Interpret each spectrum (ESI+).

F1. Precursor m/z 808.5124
184.0712 = 9, 623.5020 = 100, 649.5084 = 2, 667.5269 = 19 <C43H71O5+>, 726.5013 = 4
790.5577 = 14
-> [M+H]+ of PS 38:6, C44H74NO10P (rule-based lipid annotation). Only the total of carbons and double bonds is known. tR 5.3 min.

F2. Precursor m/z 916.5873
184.0744 = 3, 353.3062 = 3, 638.5609 = 6 <C39H77NO3P+>, 639.5363 = 100 <C42H71O4+>, 858.5603 = 3
858.5948 = 9, 858.6376 = 5, 899.5356 = 4, 899.5812 = 13
-> Lipid: PI 39:5 (C48H83O13P, [M+NH4]+). tR 5.8 min.

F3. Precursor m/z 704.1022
86.0978 = 4, 125.0001 = 9 <C3H6ClO3+>, 184.0732 = 100 <C6H15ClNO3+>, 184.9629 = 3, 185.0756 = 31
685.5662 = 3, 686.5710 = 13, 702.3315 = 5
-> The ion is best explained as C25H29ClF2NO18+. tR 5.8 min.

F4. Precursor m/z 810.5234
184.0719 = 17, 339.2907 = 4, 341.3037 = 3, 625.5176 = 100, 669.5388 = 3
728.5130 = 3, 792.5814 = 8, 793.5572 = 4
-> PS 38:5, C44H76NO10P, [M+H]+; phosphatidylserine by its class-specific fragments. tR 5.9 min.

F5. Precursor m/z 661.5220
264.2697 = 10 <C18H34N+>, 280.2606 = 5, 502.4994 = 31 <C34H64NO+>, 518.8552 = 2, 520.5076 = 97 <C34H66NO2+>
643.5146 = 11 <C36H72N2O5P+>, 661.5279 = 100 <C36H74N2O6P+ precursor>
-> [M+H]+ of PE-Cer 34:1;O2, C36H73N2O6P. tR 5.9 min.

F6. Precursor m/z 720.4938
184.0730 = 71 <C5H15NO4P+>, 185.0758 = 19, 186.0776 = 7, 238.2497 = 6, 336.2306 = 36
360.2307 = 5, 361.2734 = 10 <C23H37O3+>, 385.2726 = 100, 508.2838 = 7 <C27H43NO6P+>, 579.4829 = 28
-> Composition C41H71NO7P+; not identified further. Likely class: Glycerophospholipids. tR 5.9 min.

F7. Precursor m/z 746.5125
184.0723 = 39 <C5H15NO4P+>, 264.2659 = 2, 339.2880 = 4, 361.2738 = 2, 362.2443 = 45 <C18H37NO4P+>
383.2607 = 3, 385.2743 = 100 <C25H37O3+>, 508.2792 = 7 <C27H43NO6P+>, 605.4911 = 31 <C41H65O3+>, 728.4985 = 5 <C43H71NO6P+>
-> Composition C43H73NO7P+; not identified further. Likely class: Glycerophospholipids. tR 6.1 min.

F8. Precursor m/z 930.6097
653.5519 = 100 <C43H73O4+>, 913.5745 = 13 <C49H86O13P+>
-> Level 3: PI 40:5 | C49H85O13P | [M+NH4]+. tR 6.1 min.

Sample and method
Organism: Mus musculus
Material: macrophages
Genotype: wild type
Method: QTOF positive mode
Title: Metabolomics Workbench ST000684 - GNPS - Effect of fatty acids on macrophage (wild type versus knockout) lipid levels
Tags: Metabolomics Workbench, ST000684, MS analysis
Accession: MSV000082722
